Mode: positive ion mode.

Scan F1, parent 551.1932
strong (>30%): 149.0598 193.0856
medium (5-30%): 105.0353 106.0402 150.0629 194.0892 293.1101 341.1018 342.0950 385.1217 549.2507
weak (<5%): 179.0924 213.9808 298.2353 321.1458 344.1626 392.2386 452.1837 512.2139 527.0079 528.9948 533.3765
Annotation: Ion C30H31O10+, likely [M+H]+ of C30H30O10; structure open. Class: Benzene and substituted derivatives. (p = 0.90). Observed at 6.0 min.
Candidates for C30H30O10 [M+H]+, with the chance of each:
O=C(OCCOCCOC(=O)c1ccccc1C(=O)OCCOCCOC(=O)c1ccccc1)c1ccccc1 (in silico): 0.22
none of these: 0.78
Peak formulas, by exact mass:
149.0598 C9H9O2+
179.0924 C7H15O5+
193.0856 C11H13O3+
321.1458 C21H21O3+
341.1018 C19H17O6+

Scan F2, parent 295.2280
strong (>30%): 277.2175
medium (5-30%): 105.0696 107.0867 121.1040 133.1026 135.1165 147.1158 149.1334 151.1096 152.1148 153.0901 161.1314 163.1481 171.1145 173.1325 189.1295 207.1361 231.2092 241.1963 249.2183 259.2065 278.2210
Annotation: The ion is C18H31O3+. (p = 0.99). Observed at 6.2 min.
Peak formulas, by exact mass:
105.0696 C8H9+ (loss of C10H22O3)
107.0867 C8H11+ (loss of C10H20O3)
135.1165 C10H15+ (loss of C8H16O3)
147.1158 C11H15+ (loss of C7H16O3)
149.1334 C11H17+ (loss of C7H14O3)
151.1096 C10H15O+ (loss of C8H16O2)
153.0901 C9H13O2+ (loss of C9H18O)
161.1314 C12H17+ (loss of C6H14O3)
163.1481 C12H19+ (loss of C6H12O3)
207.1361 C13H19O2+ (loss of C5H12O)
231.2092 C17H27+ (loss of CH2O2 + H2O)
241.1963 C18H25+ (loss of 3 H2O)
249.2183 C17H29O+ (loss of CH2O2)
259.2065 C18H27O+ (loss of 2 H2O)
277.2175 C18H29O2+ (loss of H2O)

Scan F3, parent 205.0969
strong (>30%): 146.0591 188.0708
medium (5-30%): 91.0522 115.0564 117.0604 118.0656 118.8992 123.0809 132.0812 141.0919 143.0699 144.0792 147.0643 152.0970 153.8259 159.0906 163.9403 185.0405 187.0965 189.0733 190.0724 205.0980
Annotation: The ion is C11H13N2O2+. (p = 1.00). Observed at 1.1 min.
Candidates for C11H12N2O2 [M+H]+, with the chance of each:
Tryptophan, NC(Cc1c[nH]c2ccccc12)C(=O)O: 0.24
none of these: 0.76
Peak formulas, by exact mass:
91.0522 C7H7+ (loss of C4H6N2O2)
118.0656 C8H8N+ (loss of C3H5NO2)
123.0809 C8H11O+ (loss of C3H2N2O)
132.0812 C9H10N+ (loss of C2H3NO2)
144.0792 C10H10N+ (loss of CH3NO2)
146.0591 C9H8NO+ (loss of C2H5NO)
159.0906 C10H11N2+ (loss of CH2O2)
188.0708 C11H10NO2+ (loss of NH3)
205.0980 C11H13N2O2+ (precursor)

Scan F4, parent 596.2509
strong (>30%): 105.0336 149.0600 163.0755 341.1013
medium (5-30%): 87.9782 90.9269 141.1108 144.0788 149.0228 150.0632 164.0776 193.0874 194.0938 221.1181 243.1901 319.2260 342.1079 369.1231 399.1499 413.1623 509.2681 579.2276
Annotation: The ion is C32H38NO10+. (p = 0.93). Observed at 6.4 min.
Peak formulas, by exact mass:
105.0336 C7H5O+
149.0228 C8H5O3+
149.0600 C9H9O2+
163.0755 C10H11O2+
319.2260 C20H31O3+
341.1013 C19H17O6+

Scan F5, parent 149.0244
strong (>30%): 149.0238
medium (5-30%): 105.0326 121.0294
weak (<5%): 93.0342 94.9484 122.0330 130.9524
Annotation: The ion is C8H5O3+. (p = 0.92). Observed at 6.3 min.
Peak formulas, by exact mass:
93.0342 C6H5O+ (loss of C2O2)
105.0326 C7H5O+ (loss of CO2)
121.0294 C7H5O2+ (loss of CO)
149.0238 C8H5O3+ (precursor)

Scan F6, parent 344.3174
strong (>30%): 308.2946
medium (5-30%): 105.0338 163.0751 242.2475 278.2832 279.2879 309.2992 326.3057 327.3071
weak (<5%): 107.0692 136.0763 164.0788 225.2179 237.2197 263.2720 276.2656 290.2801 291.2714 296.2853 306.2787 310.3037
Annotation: Ion C20H42NO3+, likely [M+H]+ of C20H41NO3; structure open. (p = 0.97). Observed at 5.2 min.
Peak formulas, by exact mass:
225.2179 C15H29O+ (loss of C5H13NO2)
242.2475 C15H32NO+ (loss of C5H10O2)
276.2656 C19H34N+ (loss of CH8O3)
278.2832 C19H36N+ (loss of CH6O3)
290.2801 C20H36N+ (loss of 3 H2O)
308.2946 C20H38NO+ (loss of 2 H2O)
326.3057 C20H40NO2+ (loss of H2O)

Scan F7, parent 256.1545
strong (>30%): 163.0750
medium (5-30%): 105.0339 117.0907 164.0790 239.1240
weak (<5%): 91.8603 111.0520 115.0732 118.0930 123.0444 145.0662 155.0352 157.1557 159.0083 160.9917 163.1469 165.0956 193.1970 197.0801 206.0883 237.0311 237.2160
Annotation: Ion C13H22NO4+, likely [M+NH4]+ of C13H18O4; structure open. Class: Benzene and substituted derivatives. (p = 0.96). Observed at 4.1 min.
Candidates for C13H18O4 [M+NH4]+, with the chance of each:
1-(2-hydroxypropoxy)propan-2-yl benzoate, CC(O)COCC(C)OC(=O)c1ccccc1: 0.28
1-(1-hydroxypropan-2-yloxy)propan-2-yl benzoate, CC(CO)OCC(C)OC(=O)c1ccccc1: 0.09
2-(2-hydroxypropoxy)propyl benzoate, CC(O)COC(C)COC(=O)c1ccccc1: 0.07
2-(1-hydroxypropan-2-yloxy)propyl benzoate, CC(CO)OC(C)COC(=O)c1ccccc1: 0.03
none of these: 0.53
Peak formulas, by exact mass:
105.0339 C7H5O+ (loss of C6H17NO3)
117.0907 C6H13O2+ (loss of C7H9NO2)
123.0444 C7H7O2+ (loss of C6H15NO2)
163.0750 C10H11O2+ (loss of C3H11NO2)
239.1240 C13H19O4+ (loss of NH3)

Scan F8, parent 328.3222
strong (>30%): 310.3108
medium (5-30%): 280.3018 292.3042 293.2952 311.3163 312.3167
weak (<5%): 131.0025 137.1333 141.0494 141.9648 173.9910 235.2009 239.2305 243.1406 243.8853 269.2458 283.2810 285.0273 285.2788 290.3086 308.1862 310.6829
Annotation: The ion is C20H42NO2+. (p = 0.94). Observed at 5.9 min.
Peak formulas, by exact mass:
310.3108 C20H40NO+ (loss of H2O)

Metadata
Species: Homo sapiens
Mass spectrometer: maXis
Preparation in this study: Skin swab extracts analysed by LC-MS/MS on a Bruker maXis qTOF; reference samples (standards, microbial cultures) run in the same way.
This injection: material: skin swab
Title: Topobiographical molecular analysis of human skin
